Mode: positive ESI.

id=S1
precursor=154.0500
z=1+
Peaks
(81.0336,4%) C5H5O+ (C2H3NO2 lost)
(109.0285,13%) C6H5O2+ (CH3NO lost)
(111.0440,21%) C6H7O2+ (HNCO lost)
(137.0233,100%) C7H5O3+ (NH3 lost)
(154.0499,64%) C7H8NO3+ precursor
Interpretation: Ion formula C7H8NO3+; adduct and structure open. Likely class: Benzene and substituted derivatives. Estimated probability 1.00. Retention 57 s.

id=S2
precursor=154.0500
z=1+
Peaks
(109.0285,12%) C6H5O2+ (CH3NO lost)
(111.0441,21%) C6H7O2+ (HNCO lost)
(137.0234,100%) C7H5O3+ (NH3 lost)
(154.0499,66%) C7H8NO3+ precursor
Interpretation: Ion formula C7H8NO3+; adduct and structure open. Likely class: Benzene and substituted derivatives. Estimated probability 1.00. Retention 63 s.

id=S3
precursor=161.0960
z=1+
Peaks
(91.0542,3%) C7H7+ (C4H6O lost)
(93.0443,2%)
(105.0702,15%) C8H9+ (C3H4O lost)
(113.0228,2%)
(119.0857,6%) C9H11+ (C2H2O lost)
(120.0557,10%)
(133.0648,10%) C9H9O+ (C2H4 lost)
(133.1015,11%) C10H13+ (CO lost)
(143.0854,2%) C11H11+ (H2O lost)
(146.0725,3%) C10H10O+•
(161.0962,100%) C11H13O+ precursor
Interpretation: Ion formula C11H13O+; adduct and structure open. Estimated probability 1.00. Retention 17 s.

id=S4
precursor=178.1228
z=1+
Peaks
(91.0544,12%) C7H7+ (C4H9NO lost)
(119.0493,41%) C8H7O+ (C3H9N lost)
(136.0394,3%)
(178.1229,100%) C11H16NO+ precursor
Interpretation: Ion formula C11H16NO+; adduct and structure open. Estimated probability 1.00. Retention 38 s.
Candidates for C11H16NO [M]+, with the chance of each: trimethyl(phenacyl)azanium, C[N+](C)(C)CC(=O)c1ccccc1, p=0.15; none of these, p=0.85

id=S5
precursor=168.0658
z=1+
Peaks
(93.0336,6%) C6H5O+ (C2H5NO2 lost)
(110.0363,23%) C6H6O2+•
(111.0441,20%) C6H7O2+ (C2H3NO lost)
(125.0598,100%) C7H9O2+ (HNCO lost)
(151.0391,25%) C8H7O3+ (NH3 lost)
(168.0657,37%) C8H10NO3+ precursor
Interpretation: Ion formula C8H10NO3+; adduct and structure open. Estimated probability 1.00. Retention 45 s.

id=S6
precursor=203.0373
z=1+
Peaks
(109.0285,2%) C6H5O2+ (C2H6O2S lost)
(125.0058,7%) C6H5OS+ (C2H6O3 lost)
(125.0234,4%) C6H5O3+ (C2H6OS lost)
(126.0313,3%)
(137.0234,2%) C7H5O3+ (CH6OS lost)
(140.0470,29%) C7H8O3+•
(141.0547,19%) C7H9O3+ (CH2OS lost)
(153.0007,8%) C7H5O2S+ (CH6O2 lost)
(157.0321,2%) C7H9O2S+ (CH2O2 lost)
(170.0034,13%) C7H6O3S+•
(171.0114,2%) C7H7O3S+ (CH4O lost)
(172.9906,3%) C6H5O4S+ (C2H6 lost)
(185.0270,41%) C8H9O3S+ (H2O lost)
(186.0347,26%) C8H10O3S+•
(188.0140,14%) C7H8O4S+•
(203.0374,100%) C8H11O4S+ precursor
Interpretation: C8H11O4S+; most likely C8H10O4S as [M+H]+. No structure assigned. Estimated probability 0.95. Retention 60 s.

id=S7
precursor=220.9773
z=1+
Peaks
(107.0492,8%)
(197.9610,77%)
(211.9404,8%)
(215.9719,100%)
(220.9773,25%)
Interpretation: No annotation. Retention 32 s.

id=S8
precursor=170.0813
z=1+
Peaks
(79.0545,16%) C6H7+ (C2H5NO3 lost)
(81.0701,35%) C6H9+ (C2H3NO3 lost)
(82.0653,20%) C5H8N+ (C3H4O3 lost)
(96.0808,9%) C6H10N+ (C2H2O3 lost)
(97.0647,8%) C6H9O+ (C2H3NO2 lost)
(106.0653,5%) C7H8N+ (CH2O2 + H2O lost)
(107.0491,7%) C7H7O+ (CH5NO2 lost)
(107.9600,7%)
(109.0648,7%) C7H9O+ (CH3NO2 lost)
(124.0758,100%) C7H10NO+ (CH2O2 lost)
(125.0599,10%) C7H9O2+ (CH3NO lost)
(127.0285,13%)
(128.9508,31%)
(136.0335,10%)
(146.9616,20%)
(146.9816,4%)
(152.0707,28%) C8H10NO2+ (H2O lost)
(153.0547,10%) C8H9O3+ (NH3 lost)
(170.0814,26%) C8H12NO3+ precursor
Interpretation: Ion formula C8H12NO3+; adduct and structure open. Estimated probability 0.98. Retention 35 s.

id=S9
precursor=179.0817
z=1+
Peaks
(94.0653,42%) C6H8N+ (C3H3NO2 lost)
(120.0446,48%) C7H6NO+ (C2H5NO lost)
(121.0286,15%) C7H5O2+ (C2H6N2 lost)
(136.0759,87%) C8H10NO+ (HNCO lost)
(138.0551,4%) C7H8NO2+ (C2H3N lost)
(162.0552,89%) C9H8NO2+ (NH3 lost)
(179.0817,100%) C9H11N2O2+ precursor
Interpretation: Ion formula C9H11N2O2+; adduct and structure open. Estimated probability 1.00. Retention 53 s.

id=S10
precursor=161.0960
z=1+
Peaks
(91.0543,7%) C7H7+ (C4H6O lost)
(93.0449,3%)
(97.0289,2%)
(105.0701,11%) C8H9+ (C3H4O lost)
(113.0228,2%)
(117.0693,2%) C9H9+ (C2H4O lost)
(119.0858,4%) C9H11+ (C2H2O lost)
(120.0558,7%)
(121.0640,4%) C8H9O+ (C3H4 lost)
(131.0849,2%) C10H11+ (CH2O lost)
(133.0651,11%) C9H9O+ (C2H4 lost)
(133.1012,10%) C10H13+ (CO lost)
(134.0718,2%) C9H10O+•
(143.0855,2%) C11H11+ (H2O lost)
(146.0727,4%) C10H10O+•
(161.0963,100%) C11H13O+ precursor
Interpretation: Ion formula C11H13O+; adduct and structure open. Estimated probability 1.00. Retention 11 s.

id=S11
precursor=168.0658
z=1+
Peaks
(93.0336,8%) C6H5O+ (C2H5NO2 lost)
(110.0363,23%) C6H6O2+•
(111.0441,16%) C6H7O2+ (C2H3NO lost)
(125.0598,100%) C7H9O2+ (HNCO lost)
(151.0391,23%) C8H7O3+ (NH3 lost)
(168.0657,37%) C8H10NO3+ precursor
Interpretation: Ion formula C8H10NO3+; adduct and structure open. Estimated probability 1.00. Retention 50 s.

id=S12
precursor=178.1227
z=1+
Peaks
(86.0602,4%) C4H8NO+ (C7H8 lost)
(91.0544,15%) C7H7+ (C4H9NO lost)
(119.0492,41%) C8H7O+ (C3H9N lost)
(161.0599,2%)
(178.1229,100%) C11H16NO+ precursor
Interpretation: Ion formula C11H16NO+; adduct and structure open. Estimated probability 1.00. Retention 46 s.
Candidates for C11H16NO [M]+, with the chance of each: trimethyl(phenacyl)azanium, C[N+](C)(C)CC(=O)c1ccccc1, p=0.31; none of these, p=0.69

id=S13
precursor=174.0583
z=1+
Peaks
(87.0265,14%) C4H7S+ (C3H5NO2 lost)
(104.0530,73%) C4H10NS+ (C3H2O2 lost)
(132.0479,100%) C5H10NOS+ (C2H2O lost)
(174.0583,5%) C7H12NO2S+ precursor
Interpretation: Ion formula C7H12NO2S+; adduct and structure open. Estimated probability 1.00. Retention 53 s.

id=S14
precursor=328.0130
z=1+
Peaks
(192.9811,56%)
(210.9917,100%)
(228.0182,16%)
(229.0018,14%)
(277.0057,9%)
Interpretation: Not annotated. Retention 62 s.

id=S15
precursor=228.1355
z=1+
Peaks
(85.0399,7%) C3H5N2O+
(113.0347,4%) C4H5N2O2+
(113.1075,7%) C6H13N2+
(141.1024,55%) C7H13N2O+ (C3H5NO2 lost)
(169.0975,22%) C8H13N2O2+ (C2H5NO lost)
(211.1081,100%) C10H15N2O3+ (NH3 lost)
Interpretation: C10H18N3O3+; most likely C10H17N3O3 as [M+H]+. No structure assigned. Likely class: Carboxylic acids and derivatives. Estimated probability 0.90. Retention 42 s.
Candidates for C10H17N3O3 [M+H]+, with the chance of each: Cordycedipeptide A, CCC(C)C1NC(=O)C(CC(N)=O)NC1=O, p=0.39; CC(C)CC1NC(=O)C(CC(N)=O)NC1=O, p=0.20; none of these, p=0.41

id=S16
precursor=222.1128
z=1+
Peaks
(91.0543,6%) C7H7+
(119.0493,30%) C8H7O+
(135.0441,14%) C8H7O2+ (C4H9NO lost)
(142.1328,3%)
(163.0394,20%) C9H7O3+ (C3H9N lost)
(163.0750,4%) C10H11O2+ (C2H5NO lost)
(178.1227,36%) C11H16NO+ (CO2 lost)
(204.0649,3%)
(222.1127,100%) C12H16NO3+ precursor
Interpretation: Ion formula C12H16NO3+; adduct and structure open. Estimated probability 1.00. Retention 65 s.

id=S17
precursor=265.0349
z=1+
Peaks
(147.0442,14%) C9H7O2+
(163.0390,29%) C9H7O3+
(175.0389,6%) C10H7O3+ (C2H2O4 lost)
(191.0342,32%) C10H7O4+ (C2H2O3 lost)
(201.0190,5%)
(219.0294,100%) C11H7O5+ (CH2O2 lost)
(229.0145,7%)
(237.0401,40%) C11H9O6+ (CO lost)
(247.0238,18%) C12H7O6+ (H2O lost)
(265.0346,78%) C12H9O7+ precursor
Interpretation: C12H9O7+; most likely C12H8O7 as [M+H]+. No structure assigned. Estimated probability 0.90. Retention 53 s.
Candidates for C12H8O7 [M+H]+, with the chance of each: O=C1CC(O)c2c1oc(=O)c1cc(O)c(O)c(O)c21, p=0.07; Purpurogallin-4-carboxylic acid, O=C(O)c1cc(O)c(=O)c2c(O)c(O)c(O)cc2c1, p=0.06; (2,3,4,5-tetrahydroxy-6-oxobenzo[7]annulen-8-yl) formate, O=COc1cc(=O)c(O)c2c(O)c(O)c(O)cc2c1, p=0.06; none of these, p=0.81

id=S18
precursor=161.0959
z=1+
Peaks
(91.0542,3%) C7H7+ (C4H6O lost)
(93.0446,3%)
(105.0702,11%) C8H9+ (C3H4O lost)
(113.0232,4%)
(117.0704,2%) C9H9+ (C2H4O lost)
(119.0859,8%) C9H11+ (C2H2O lost)
(120.0557,4%)
(133.0649,12%) C9H9O+ (C2H4 lost)
(133.1013,9%) C10H13+ (CO lost)
(143.0853,2%) C11H11+ (H2O lost)
(143.8803,2%)
(146.0729,4%) C10H10O+•
(161.0963,100%) C11H13O+ precursor
Interpretation: Ion formula C11H13O+; adduct and structure open. Estimated probability 1.00. Retention 5 s.

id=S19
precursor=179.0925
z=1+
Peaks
(95.0606,27%) C5H7N2+ (C3H4N2O lost)
(105.0336,14%)
(121.0647,4%)
(137.0823,100%) C6H9N4+ (C2H2O lost)
(161.0961,7%)
(179.0926,14%) C8H11N4O+ precursor
Interpretation: Ion formula C8H11N4O+; adduct and structure open. Estimated probability 1.00. Retention 14 s.

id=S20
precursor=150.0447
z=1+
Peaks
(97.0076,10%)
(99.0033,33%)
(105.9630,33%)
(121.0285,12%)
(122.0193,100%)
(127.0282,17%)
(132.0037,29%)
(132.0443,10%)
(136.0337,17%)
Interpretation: Unknown. Retention 35 s.

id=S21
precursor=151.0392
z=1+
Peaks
(77.0388,1%) C6H5+ (C2H2O3 lost)
(95.0493,21%) C6H7O+ (C2O2 lost)
(105.0337,2%) C7H5O+ (CH2O2 lost)
(105.0448,2%)
(108.0206,2%) C6H4O2+•
(123.0442,1%) C7H7O2+ (CO lost)
(128.0194,1%)
(136.0156,8%) C7H4O3+•
(151.0392,100%) C8H7O3+ precursor
Interpretation: Ion formula C8H7O3+; adduct and structure open. Estimated probability 1.00. Retention 57 s.

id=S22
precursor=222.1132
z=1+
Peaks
(84.9116,2%)
(91.0544,8%) C7H7+
(119.0494,39%) C8H7O+
(135.0445,8%) C8H7O2+ (C4H9NO lost)
(136.0620,3%)
(138.0457,2%)
(163.0395,20%) C9H7O3+ (C3H9N lost)
(163.0749,3%) C10H11O2+ (C2H5NO lost)
(177.0738,3%)
(178.1229,37%) C11H16NO+ (CO2 lost)
(222.1130,100%) C12H16NO3+ precursor
Interpretation: Ion formula C12H16NO3+; adduct and structure open. Estimated probability 1.00. Retention 38 s.

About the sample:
Source: Amycolatopsis
Mass spectrometer: Q-Exactive
Study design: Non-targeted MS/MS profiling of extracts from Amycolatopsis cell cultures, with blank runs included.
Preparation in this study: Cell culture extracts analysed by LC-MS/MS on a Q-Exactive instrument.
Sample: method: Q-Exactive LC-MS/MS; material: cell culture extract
Project: Amycolatopsis Extracts
